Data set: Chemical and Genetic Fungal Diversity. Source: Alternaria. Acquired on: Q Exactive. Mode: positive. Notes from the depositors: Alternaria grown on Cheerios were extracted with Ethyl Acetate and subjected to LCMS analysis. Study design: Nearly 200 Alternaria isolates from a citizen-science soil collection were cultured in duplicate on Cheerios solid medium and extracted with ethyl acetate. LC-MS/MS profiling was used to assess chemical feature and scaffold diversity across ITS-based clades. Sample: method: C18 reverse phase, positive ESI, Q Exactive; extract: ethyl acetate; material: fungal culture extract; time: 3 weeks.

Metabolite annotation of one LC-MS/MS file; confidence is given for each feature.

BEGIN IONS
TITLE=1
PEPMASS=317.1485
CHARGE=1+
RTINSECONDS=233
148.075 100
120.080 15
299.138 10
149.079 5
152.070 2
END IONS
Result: Best ion formula, uncertain: C17H21N2O4+. Estimated probability 0.81.
Peaks:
- 299.138 C17H19N2O3+ (loss of H2O)
- 148.075 C9H10NO+ (loss of C8H11NO3)
- 120.080 C8H10N+ (loss of C9H11NO4)

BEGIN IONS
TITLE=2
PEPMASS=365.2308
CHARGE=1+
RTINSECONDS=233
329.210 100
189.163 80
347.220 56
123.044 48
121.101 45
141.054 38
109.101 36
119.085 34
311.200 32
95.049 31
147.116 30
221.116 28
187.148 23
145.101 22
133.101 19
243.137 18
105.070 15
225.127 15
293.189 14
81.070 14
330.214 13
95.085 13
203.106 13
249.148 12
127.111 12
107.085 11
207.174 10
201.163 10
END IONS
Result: Ion formula C21H33O5+; adduct and structure open. Estimated probability 1.00.
Peaks:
- 347.220 C21H31O4+ (loss of H2O)
- 329.210 C21H29O3+ (loss of 2 H2O)
- 311.200 C21H27O2+ (loss of 3 H2O)
- 293.189 C21H25O+ (loss of H8O4)
- 249.148 C15H21O3+ (loss of C6H12O2)
- 221.116 C13H17O3+ (loss of C8H16O2)
- 207.174 C14H23O+ (loss of C7H10O4)
- 203.106 C13H15O2+ (loss of C8H18O3)
- 201.163 C15H21+ (loss of C6H12O5)
- 189.163 C14H21+ (loss of C7H12O5)
- 187.148 C14H19+ (loss of C7H14O5)
- 147.116 C11H15+
- 145.101 C11H13+
- 141.054 C7H9O3+
- 133.101 C10H13+
- 127.111 C8H15O+
- 123.044 C7H7O2+
- 119.085 C9H11+
- 109.101 C8H13+
- 107.085 C8H11+
- 105.070 C8H9+
- 95.085 C7H11+
- 95.049 C6H7O+
- 81.070 C6H9+

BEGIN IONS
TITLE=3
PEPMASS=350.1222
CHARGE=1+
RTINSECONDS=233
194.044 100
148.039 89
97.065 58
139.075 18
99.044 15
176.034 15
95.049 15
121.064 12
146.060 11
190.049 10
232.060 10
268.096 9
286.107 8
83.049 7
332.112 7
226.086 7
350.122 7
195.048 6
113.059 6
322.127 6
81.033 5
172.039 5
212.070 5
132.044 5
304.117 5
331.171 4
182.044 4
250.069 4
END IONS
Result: Ion C17H20NO7+, likely [M+H]+ of C17H19NO7; structure open. Estimated probability 0.96.
Peaks:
- 350.122 C17H20NO7+ precursor
- 332.112 C17H18NO6+ (loss of H2O)
- 322.127 C16H20NO6+ (loss of CO)
- 304.117 C16H18NO5+ (loss of CH2O2)
- 286.107 C16H16NO4+ (loss of CH2O2 + H2O)
- 268.096 C16H14NO3+ (loss of CH6O4)
- 250.069 C12H12NO5+ (loss of C5H8O2)
- 232.060 C12H10NO4+ (loss of C5H10O3)
- 226.086 C14H12NO2+ (loss of C3H8O5)
- 212.070 C13H10NO2+ (loss of C4H10O5)
- 194.044 C9H8NO4+ (loss of C8H12O3)
- 190.049 C10H8NO3+ (loss of C7H12O4)
- 182.044 C8H8NO4+ (loss of C9H12O3)
- 176.034 C9H6NO3+ (loss of C8H14O4)
- 172.039 C10H6NO2+ (loss of C7H14O5)
- 148.039 C8H6NO2+
- 146.060 C9H8NO+
- 139.075 C8H11O2+
- 132.044 C8H6NO+
- 121.064 C8H9O+
- 113.059 C6H9O2+
- 99.044 C5H7O2+
- 97.065 C6H9O+
- 95.049 C6H7O+
- 83.049 C5H7O+
- 81.033 C5H5O+

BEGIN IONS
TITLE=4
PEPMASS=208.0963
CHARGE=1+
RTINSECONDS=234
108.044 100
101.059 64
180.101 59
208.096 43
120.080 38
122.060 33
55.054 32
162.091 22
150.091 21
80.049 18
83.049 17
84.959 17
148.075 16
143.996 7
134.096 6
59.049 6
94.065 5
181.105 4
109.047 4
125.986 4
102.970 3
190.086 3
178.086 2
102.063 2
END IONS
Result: Ion formula C11H14NO3+; adduct and structure open. Estimated probability 0.99.
Peaks:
- 208.096 C11H14NO3+ precursor
- 180.101 C10H14NO2+ (loss of CO)
- 162.091 C10H12NO+ (loss of CH2O2)
- 150.091 C9H12NO+ (loss of C2H2O2)
- 148.075 C9H10NO+ (loss of C2H4O2)
- 134.096 C9H12N+ (loss of C2H2O3)
- 122.060 C7H8NO+ (loss of C4H6O2)
- 120.080 C8H10N+ (loss of C3H4O3)
- 108.044 C6H6NO+ (loss of C5H8O2)
- 101.059 C5H9O2+ (loss of C6H5NO)
- 94.065 C6H8N+ (loss of C5H6O3)
- 83.049 C5H7O+ (loss of C6H7NO2)
- 80.049 C5H6N+ (loss of C6H8O3)
- 59.049 C3H7O+ (loss of C8H7NO2)
- 55.054 C4H7+ (loss of C7H7NO3)

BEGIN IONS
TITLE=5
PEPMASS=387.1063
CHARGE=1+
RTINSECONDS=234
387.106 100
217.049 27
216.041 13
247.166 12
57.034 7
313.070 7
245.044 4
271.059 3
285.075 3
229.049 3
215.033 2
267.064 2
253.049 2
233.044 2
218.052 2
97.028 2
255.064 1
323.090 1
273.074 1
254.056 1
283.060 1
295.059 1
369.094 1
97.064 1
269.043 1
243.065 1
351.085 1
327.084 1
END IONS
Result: Ion C20H19O8+, likely [M+H]+ of C20H18O8; structure open. Estimated probability 0.94.
Peaks:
- 387.106 C20H19O8+ precursor
- 323.090 C19H15O5+ (loss of CH2O2 + H2O)
- 313.070 C17H13O6+ (loss of C3H6O2)
- 285.075 C16H13O5+ (loss of C4H6O3)
- 283.060 C16H11O5+ (loss of C4H8O3)
- 271.059 C15H11O5+ (loss of C5H8O3)
- 267.064 C16H11O4+ (loss of C4H8O4)
- 255.064 C15H11O4+ (loss of C5H8O4)
- 253.049 C15H9O4+ (loss of C5H10O4)
- 245.044 C13H9O5+ (loss of C7H10O3)
- 233.044 C12H9O5+ (loss of C8H10O3)
- 229.049 C13H9O4+ (loss of C7H10O4)
- 217.049 C12H9O4+ (loss of C8H10O4)
- 216.041 C12H8O4+•
- 215.033 C12H7O4+ (loss of C8H12O4)
- 97.028 C5H5O2+
- 57.034 C3H5O+
